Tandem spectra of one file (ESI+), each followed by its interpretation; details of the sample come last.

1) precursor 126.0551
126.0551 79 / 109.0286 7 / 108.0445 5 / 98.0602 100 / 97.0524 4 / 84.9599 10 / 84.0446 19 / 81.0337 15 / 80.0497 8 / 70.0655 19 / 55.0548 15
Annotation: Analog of 4-Hydroxy-6-methyl-2-pyrone (Cc1cc(O)cc(=O)o1); mass difference -0.9840, +HN -O. Likely C6H7NO2, observed as [M+H]+. The formula is firmer than the structure. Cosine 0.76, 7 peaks. tR 0.3 min.
Assigned peaks: 126.0551: C6H8NO2+ precursor; 109.0286: C6H5O2+ (loss of NH3); 108.0445: C6H6NO+ (loss of H2O); 98.0602: C5H8NO+ (loss of CO); 84.0446: C4H6NO+ (loss of C2H2O); 81.0337: C5H5O+ (loss of CH3NO); 80.0497: C5H6N+ (loss of CH2O2); 70.0655: C4H8N+ (loss of C2O2)

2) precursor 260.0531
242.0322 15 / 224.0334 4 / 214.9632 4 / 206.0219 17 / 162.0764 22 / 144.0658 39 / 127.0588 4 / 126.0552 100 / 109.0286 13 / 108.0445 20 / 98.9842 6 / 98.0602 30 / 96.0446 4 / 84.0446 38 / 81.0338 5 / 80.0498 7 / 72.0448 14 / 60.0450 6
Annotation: [M+H]+, C6H14NO8P, NC1C(O)OC(COP(=O)(O)O)C(O)C1O, Glucosamine 6-phosphate [level 2]. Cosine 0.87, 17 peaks. tR 0.3 min.
Assigned peaks: 206.0219: C6H9NO5P+ (loss of 3 H2O); 162.0764: C6H12NO4+ (loss of H3PO4); 126.0552: C6H8NO2+; 109.0286: C6H5O2+; 108.0445: C6H6NO+; 98.9842: H4O4P+; 98.0602: C5H8NO+; 96.0446: C5H6NO+; 84.0446: C4H6NO+; 81.0338: C5H5O+; 80.0498: C5H6N+; 72.0448: C3H6NO+; 60.0450: C2H6NO+

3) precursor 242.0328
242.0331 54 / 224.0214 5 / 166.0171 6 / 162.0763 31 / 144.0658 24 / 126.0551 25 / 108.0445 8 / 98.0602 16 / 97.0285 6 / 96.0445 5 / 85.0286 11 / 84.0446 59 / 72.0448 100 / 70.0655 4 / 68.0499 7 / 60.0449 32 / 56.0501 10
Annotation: The ion is C6H12NO7S+. (p = 1.00). tR 0.3 min.
Assigned peaks: 242.0331: C6H12NO7S+ precursor; 166.0171: C4H8NO4S+ (loss of C2H4O3); 162.0763: C6H12NO4+ (loss of SO3); 144.0658: C6H10NO3+ (loss of H2O4S); 126.0551: C6H8NO2+; 108.0445: C6H6NO+; 98.0602: C5H8NO+; 97.0285: C5H5O2+; 96.0445: C5H6NO+; 85.0286: C4H5O2+; 84.0446: C4H6NO+; 72.0448: C3H6NO+; 70.0655: C4H8N+; 68.0499: C4H6N+; 60.0449: C2H6NO+; 56.0501: C3H6N+

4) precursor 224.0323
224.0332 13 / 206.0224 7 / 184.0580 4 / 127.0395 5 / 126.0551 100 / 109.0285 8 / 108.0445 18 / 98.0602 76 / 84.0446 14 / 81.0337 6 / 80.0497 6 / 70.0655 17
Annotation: The ion is C6H11NO6P+. (p = 1.00). tR 0.3 min.
Assigned peaks: 224.0332: C6H11NO6P+ precursor; 206.0224: C6H9NO5P+ (loss of H2O); 127.0395: C6H7O3+ (loss of H4NO3P); 126.0551: C6H8NO2+ (loss of H3PO4); 109.0285: C6H5O2+; 108.0445: C6H6NO+; 98.0602: C5H8NO+; 84.0446: C4H6NO+; 81.0337: C5H5O+; 80.0497: C5H6N+; 70.0655: C4H8N+

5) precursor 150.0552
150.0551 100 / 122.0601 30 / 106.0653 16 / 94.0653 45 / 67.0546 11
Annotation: The ion is C8H8NO2+. (p = 1.00). tR 0.3 min.
Assigned peaks: 150.0551: C8H8NO2+ precursor; 122.0601: C7H8NO+ (loss of CO); 106.0653: C7H8N+ (loss of CO2); 94.0653: C6H8N+ (loss of C2O2); 67.0546: C5H7+ (loss of C3HNO2)

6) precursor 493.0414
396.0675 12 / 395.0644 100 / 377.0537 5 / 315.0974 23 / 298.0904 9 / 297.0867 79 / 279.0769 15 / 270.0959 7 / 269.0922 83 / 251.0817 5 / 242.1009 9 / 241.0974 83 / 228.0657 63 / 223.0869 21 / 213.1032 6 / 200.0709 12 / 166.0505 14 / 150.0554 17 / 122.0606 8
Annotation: Likely formula C16H18N2O12P2 ([M+H]+, ion C16H19N2O12P2+). (p = 0.95). tR 0.3 min.
Assigned peaks: 395.0644: C16H16N2O8P+ (loss of H3PO4); 269.0922: C15H13N2O3+; 251.0817: C15H11N2O2+; 241.0974: C14H13N2O2+; 228.0657: C13H10NO3+; 223.0869: C14H11N2O+; 200.0709: C12H10NO2+; 166.0505: C8H8NO3+; 150.0554: C8H8NO2+; 122.0606: C7H8NO+

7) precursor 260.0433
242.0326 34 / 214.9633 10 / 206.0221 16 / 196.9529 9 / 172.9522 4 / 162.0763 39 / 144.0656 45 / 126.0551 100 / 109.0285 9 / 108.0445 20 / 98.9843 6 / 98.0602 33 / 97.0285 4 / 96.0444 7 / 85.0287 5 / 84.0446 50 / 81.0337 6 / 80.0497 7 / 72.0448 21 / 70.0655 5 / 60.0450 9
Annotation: Likely formula C6H13NO8S ([M+H]+, ion C6H14NO8S+). (p = 0.87). tR 0.3 min.
Assigned peaks: 242.0326: C6H12NO7S+ (loss of H2O); 162.0763: C6H12NO4+ (loss of H2O4S); 126.0551: C6H8NO2+; 109.0285: C6H5O2+; 108.0445: C6H6NO+; 98.0602: C5H8NO+; 97.0285: C5H5O2+; 96.0444: C5H6NO+; 85.0287: C4H5O2+; 84.0446: C4H6NO+; 81.0337: C5H5O+; 80.0497: C5H6N+; 72.0448: C3H6NO+; 70.0655: C4H8N+; 60.0450: C2H6NO+

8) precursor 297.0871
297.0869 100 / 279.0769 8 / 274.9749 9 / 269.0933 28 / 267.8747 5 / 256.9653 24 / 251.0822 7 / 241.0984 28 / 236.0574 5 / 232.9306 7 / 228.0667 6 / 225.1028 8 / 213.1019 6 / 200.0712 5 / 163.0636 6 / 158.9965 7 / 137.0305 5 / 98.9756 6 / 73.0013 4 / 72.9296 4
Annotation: The ion is C16H13N2O4+. (p = 0.94). tR 0.3 min.
Assigned peaks: 297.0869: C16H13N2O4+ precursor; 279.0769: C16H11N2O3+ (loss of H2O); 269.0933: C15H13N2O3+ (loss of CO); 251.0822: C15H11N2O2+ (loss of CH2O2); 241.0984: C14H13N2O2+ (loss of C2O2); 236.0574: C14H8N2O2+•; 228.0667: C13H10NO3+ (loss of C3H3NO); 225.1028: C14H13N2O+ (loss of C2O3); 213.1019: C13H13N2O+ (loss of C3O3); 200.0712: C12H10NO2+ (loss of C4H3NO2); 163.0636: C9H9NO2+•

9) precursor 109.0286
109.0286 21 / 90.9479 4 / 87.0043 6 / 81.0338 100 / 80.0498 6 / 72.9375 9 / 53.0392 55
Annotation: The ion is C6H5O2+. (p = 1.00). tR 0.3 min.
Chance of each structure: 1,4-benzoquinone, O=C1C=CC(=O)C=C1 as [M+H]+ 27%; 5-Hydroxymethyl-2-furancarboxaldehyde, O=Cc1ccc(CO)o1 as [M+H-H2O]+ 10%; 1,2-Benzoquinone, O=C1C=CC=CC1=O as [M+H]+ 6%; other 57%
Assigned peaks: 109.0286: C6H5O2+ precursor; 81.0338: C5H5O+ (loss of CO); 53.0392: C4H5+ (loss of C2O2)

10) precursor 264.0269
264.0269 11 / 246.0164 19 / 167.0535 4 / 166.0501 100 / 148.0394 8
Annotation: Likely formula C8H10NO7P ([M+H]+, ion C8H11NO7P+). Class: Pyridines and derivatives. (p = 0.98). tR 0.3 min.
Chance of each structure for C8H10NO7P [M+H]+: Cc1ncc(COP(=O)(O)O)c(C(=O)O)c1O 10%; O=Cc1c(CO)cnc(COP(=O)(O)O)c1O (in silico) 6%; O=Cc1c(COP(=O)(O)O)cnc(CO)c1O 5%; other 79%
Assigned peaks: 264.0269: C8H11NO7P+ precursor; 246.0164: C8H9NO6P+ (loss of H2O); 166.0501: C8H8NO3+ (loss of H3PO4)

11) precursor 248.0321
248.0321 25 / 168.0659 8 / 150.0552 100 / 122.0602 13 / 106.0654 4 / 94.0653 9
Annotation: Pyridoxal 5'-phosphate, C8H10NO6P, [M+H]+, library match (level 2). SMILES OP(=O)(O)OCc1cnc(C)c(O)c1C=O. tR 0.3 min.
Assigned peaks: 248.0321: C8H11NO6P+ precursor; 168.0659: C8H10NO3+ (loss of HPO3); 150.0552: C8H8NO2+ (loss of H3PO4); 122.0602: C7H8NO+; 106.0654: C7H8N+; 94.0653: C6H8N+

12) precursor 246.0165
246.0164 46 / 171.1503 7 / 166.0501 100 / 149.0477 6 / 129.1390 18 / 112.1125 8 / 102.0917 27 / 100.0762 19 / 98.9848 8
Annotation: The ion is C8H9NO6P+. This ion alone may not settle the call. (p = 0.95). tR 0.4 min.
Assigned peaks: 246.0164: C8H9NO6P+ precursor; 166.0501: C8H8NO3+ (loss of HPO3); 98.9848: H4O4P+

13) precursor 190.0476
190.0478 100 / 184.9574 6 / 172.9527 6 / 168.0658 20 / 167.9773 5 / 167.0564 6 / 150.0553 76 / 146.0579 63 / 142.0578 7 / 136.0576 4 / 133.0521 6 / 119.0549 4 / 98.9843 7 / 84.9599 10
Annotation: Likely formula C8H9NO3 ([M+Na]+, ion C8H9NNaO3+). (p = 0.92). tR 0.4 min.
Chance of each structure for C8H9NO3 [M+Na]+: 2-Amino-3-methoxybenzoic acid, COc1cccc(C(=O)O)c1N 21%; 4-amino-2-methoxybenzoic acid, COc1cc(N)ccc1C(=O)O 8%; other 71%
Assigned peaks: 190.0478: C8H9NNaO3+ precursor; 150.0553: C8H8NO2+ (loss of HNaO); 146.0579: C7H9NNaO+ (loss of CO2)

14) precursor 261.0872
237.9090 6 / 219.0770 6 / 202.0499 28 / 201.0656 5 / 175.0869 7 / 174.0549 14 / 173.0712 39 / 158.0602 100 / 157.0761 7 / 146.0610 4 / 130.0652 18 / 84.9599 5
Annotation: The ion is C13H13N2O4+. (p = 0.99). tR 0.5 min.
Assigned peaks: 219.0770: C11H11N2O3+ (loss of C2H2O); 202.0499: C11H8NO3+ (loss of C2H5NO); 201.0656: C11H9N2O2+ (loss of C2H4O2); 175.0869: C10H11N2O+ (loss of C3H2O3); 174.0549: C10H8NO2+ (loss of C3H5NO2); 173.0712: C10H9N2O+ (loss of C3H4O3); 158.0602: C10H8NO+; 157.0761: C10H9N2+; 146.0610: C9H8NO+; 130.0652: C9H8N+

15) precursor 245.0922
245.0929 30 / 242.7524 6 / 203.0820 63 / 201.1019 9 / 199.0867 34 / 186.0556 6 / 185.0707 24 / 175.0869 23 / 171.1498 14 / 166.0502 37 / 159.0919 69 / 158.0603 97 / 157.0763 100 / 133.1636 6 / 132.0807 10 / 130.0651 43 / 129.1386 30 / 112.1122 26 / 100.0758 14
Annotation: The ion is C13H13N2O3+. (p = 0.99). tR 0.5 min.
Chance of each structure: CC(=O)N1C(C(=O)O)CC2(O)c3ccccc3NC12 as [M+H-H2O]+ 30%; 2-acetamido-3-(5-hydroxy-1H-indol-3-yl)propanoic acid, CC(=O)NC(Cc1c[nH]c2ccc(O)cc12)C(=O)O as [M+H-H2O]+ 7%; 2-acetamido-3-(1H-indol-3-yl)prop-2-enoic acid, CC(=O)NC(=Cc1c[nH]c2ccccc12)C(=O)O as [M+H]+ 5%; 2-acetamido-3-(1-hydroxyindol-3-yl)propanoic acid, CC(=O)NC(Cc1cn(O)c2ccccc12)C(=O)O as [M+H-H2O]+ 4%; other 54%
Assigned peaks: 245.0929: C13H13N2O3+ precursor; 203.0820: C11H11N2O2+ (loss of C2H2O); 201.1019: C12H13N2O+ (loss of CO2); 199.0867: C12H11N2O+ (loss of CH2O2); 186.0556: C11H8NO2+ (loss of C2H5NO); 185.0707: C11H9N2O+ (loss of C2H4O2); 175.0869: C10H11N2O+ (loss of C3H2O2); 166.0502: C8H8NO3+ (loss of C5H5N); 159.0919: C10H11N2+ (loss of C3H2O3); 158.0603: C10H8NO+ (loss of C3H5NO2); 157.0763: C10H9N2+ (loss of C3H4O3); 132.0807: C9H10N+; 130.0651: C9H8N+

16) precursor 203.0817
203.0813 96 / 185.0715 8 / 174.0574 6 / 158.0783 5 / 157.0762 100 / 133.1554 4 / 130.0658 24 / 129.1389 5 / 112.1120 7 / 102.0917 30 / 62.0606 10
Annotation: The ion is C11H11N2O2+. (p = 1.00). tR 0.5 min.
Assigned peaks: 203.0813: C11H11N2O2+ precursor; 185.0715: C11H9N2O+ (loss of H2O); 157.0762: C10H9N2+ (loss of CH2O2); 130.0658: C9H8N+ (loss of C2H3NO2)

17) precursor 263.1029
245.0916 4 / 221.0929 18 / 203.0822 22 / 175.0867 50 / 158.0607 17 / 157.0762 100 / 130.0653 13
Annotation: Likely formula C13H14N2O4 ([M+H]+, ion C13H15N2O4+). (p = 0.99). tR 2.1 min.
Chance of each structure for C13H14N2O4 [M+H]+: CC(=O)N1C(C(=O)O)CC2(O)c3ccccc3NC12 40%; 2-acetamido-3-(2-oxo-1,3-dihydroindol-3-yl)propanoic acid, CC(=O)NC(CC1C(=O)Nc2ccccc21)C(=O)O 16%; other 44%
Assigned peaks: 245.0916: C13H13N2O3+ (loss of H2O); 221.0929: C11H13N2O3+ (loss of C2H2O); 203.0822: C11H11N2O2+ (loss of C2H4O2); 175.0867: C10H11N2O+ (loss of C3H4O3); 158.0607: C10H8NO+; 157.0762: C10H9N2+; 130.0653: C9H8N+

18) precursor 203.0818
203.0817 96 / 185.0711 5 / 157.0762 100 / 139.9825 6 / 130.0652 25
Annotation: The ion is C11H11N2O2+. (p = 1.00). tR 2.1 min.
Assigned peaks: 203.0817: C11H11N2O2+ precursor; 185.0711: C11H9N2O+ (loss of H2O); 157.0762: C10H9N2+ (loss of CH2O2); 130.0652: C9H8N+ (loss of C2H3NO2)

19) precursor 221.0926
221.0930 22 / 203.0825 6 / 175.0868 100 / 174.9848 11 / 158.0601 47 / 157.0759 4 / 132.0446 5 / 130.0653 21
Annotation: Likely formula C11H12N2O3 ([M+H]+, ion C11H13N2O3+). (p = 0.95). tR 2.1 min.
Chance of each structure for C11H12N2O3 [M+H]+: Oxindolylalanine, NC(CC1C(=O)Nc2ccccc21)C(=O)O 37%; O=C(O)C1CC2c3ccccc3NOC2N1 4%; 2-(3-amino-2-oxo-3,4-dihydro-1H-quinolin-4-yl)acetic acid, NC1C(=O)Nc2ccccc2C1CC(=O)O 4%; O=C(O)C1CC2(O)c3ccccc3NC2N1 3%; other 52%
Assigned peaks: 221.0930: C11H13N2O3+ precursor; 203.0825: C11H11N2O2+ (loss of H2O); 175.0868: C10H11N2O+ (loss of CH2O2); 158.0601: C10H8NO+ (loss of CH5NO2); 157.0759: C10H9N2+ (loss of CH2O2 + H2O); 132.0446: C8H6NO+ (loss of C3H7NO2); 130.0653: C9H8N+ (loss of C2H5NO3)

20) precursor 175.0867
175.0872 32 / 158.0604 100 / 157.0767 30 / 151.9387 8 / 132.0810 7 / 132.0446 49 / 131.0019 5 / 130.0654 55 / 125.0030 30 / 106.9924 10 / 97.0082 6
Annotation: The ion is C10H11N2O+. May be an in-source fragment. (p = 0.99) Possibly an in-source product of scan 19. tR 2.1 min.
Assigned peaks: 175.0872: C10H11N2O+ precursor; 158.0604: C10H8NO+ (loss of NH3); 157.0767: C10H9N2+ (loss of H2O); 132.0810: C9H10N+ (loss of HNCO); 132.0446: C8H6NO+ (loss of C2H5N); 130.0654: C9H8N+ (loss of CH3NO)

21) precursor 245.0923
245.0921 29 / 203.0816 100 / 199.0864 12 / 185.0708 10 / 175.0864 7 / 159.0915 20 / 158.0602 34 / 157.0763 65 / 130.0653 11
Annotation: The ion is C13H13N2O3+. (p = 0.99). tR 2.2 min.
Chance of each structure: CC(=O)N1C(C(=O)O)CC2(O)c3ccccc3NC12 as [M+H-H2O]+ 30%; 2-acetamido-3-(5-hydroxy-1H-indol-3-yl)propanoic acid, CC(=O)NC(Cc1c[nH]c2ccc(O)cc12)C(=O)O as [M+H-H2O]+ 7%; 2-acetamido-3-(1H-indol-3-yl)prop-2-enoic acid, CC(=O)NC(=Cc1c[nH]c2ccccc12)C(=O)O as [M+H]+ 5%; 2-acetamido-3-(1-hydroxyindol-3-yl)propanoic acid, CC(=O)NC(Cc1cn(O)c2ccccc12)C(=O)O as [M+H-H2O]+ 4%; other 54%
Assigned peaks: 245.0921: C13H13N2O3+ precursor; 203.0816: C11H11N2O2+ (loss of C2H2O); 199.0864: C12H11N2O+ (loss of CH2O2); 185.0708: C11H9N2O+ (loss of C2H4O2); 175.0864: C10H11N2O+ (loss of C3H2O2); 159.0915: C10H11N2+ (loss of C3H2O3); 158.0602: C10H8NO+ (loss of C3H5NO2); 157.0763: C10H9N2+ (loss of C3H4O3); 130.0653: C9H8N+

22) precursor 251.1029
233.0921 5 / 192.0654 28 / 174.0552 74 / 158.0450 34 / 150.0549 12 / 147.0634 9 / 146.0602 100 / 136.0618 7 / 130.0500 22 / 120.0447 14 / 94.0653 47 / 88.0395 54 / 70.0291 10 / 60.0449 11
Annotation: [M+H]+ of C12H14N2O4; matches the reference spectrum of CC(=O)NC(CC(=O)c1ccccc1N)C(=O)O. tR 2.4 min.
Assigned peaks: 233.0921: C12H13N2O3+ (loss of H2O); 192.0654: C10H10NO3+ (loss of C2H5NO); 174.0552: C10H8NO2+ (loss of C2H7NO2); 158.0450: C6H8NO4+ (loss of C6H7N); 150.0549: C8H8NO2+; 146.0602: C9H8NO+; 130.0500: C5H8NO3+; 120.0447: C7H6NO+; 94.0653: C6H8N+; 88.0395: C3H6NO2+; 70.0291: C3H4NO+; 60.0449: C2H6NO+

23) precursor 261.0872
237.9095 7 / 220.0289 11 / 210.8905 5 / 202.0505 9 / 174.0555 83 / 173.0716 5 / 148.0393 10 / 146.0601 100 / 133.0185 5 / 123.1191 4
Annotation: Best ion formula, uncertain: C13H13N2O4+. (p = 0.75). tR 2.4 min.
Assigned peaks: 202.0505: C11H8NO3+ (loss of C2H5NO); 174.0555: C10H8NO2+ (loss of C3H5NO2); 173.0716: C10H9N2O+ (loss of C3H4O3); 148.0393: C8H6NO2+; 146.0601: C9H8NO+

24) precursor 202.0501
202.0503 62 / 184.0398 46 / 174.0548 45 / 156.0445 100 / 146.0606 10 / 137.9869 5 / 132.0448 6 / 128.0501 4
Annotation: Likely formula C11H7NO3 ([M+H]+, ion C11H8NO3+). (p = 0.91). tR 2.4 min.
Assigned peaks: 202.0503: C11H8NO3+ precursor; 184.0398: C11H6NO2+ (loss of H2O); 174.0548: C10H8NO2+ (loss of CO); 156.0445: C10H6NO+ (loss of CH2O2); 146.0606: C9H8NO+ (loss of C2O2); 132.0448: C8H6NO+ (loss of C3H2O2); 128.0501: C9H6N+ (loss of C2H2O3)

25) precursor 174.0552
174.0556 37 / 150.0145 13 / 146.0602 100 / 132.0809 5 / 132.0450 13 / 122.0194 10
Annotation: The ion is C10H8NO2+. (p = 1.00). tR 2.5 min.
Chance of each structure: (2-oxo-2,3-dihydro-1H-indol-3-yl)acetic acid, O=C(O)CC1C(O)=Nc2ccccc21 as [M+H-H2O]+ 26%; N-Phenylmaleimide, O=C1C=CC(=O)N1c1ccccc1 as [M+H]+ 4%; other 70%
Assigned peaks: 174.0556: C10H8NO2+ precursor; 146.0602: C9H8NO+ (loss of CO); 132.0450: C8H6NO+ (loss of C2H2O)

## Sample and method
Mass spectrometer: Q Exactive
This injection: material: Sigma chemical standard mixture; method: C18 reversed-phase UHPLC, Q Exactive, LC-MS/MS; run type: standard
Study: ONR - Primary - Standards
Accession: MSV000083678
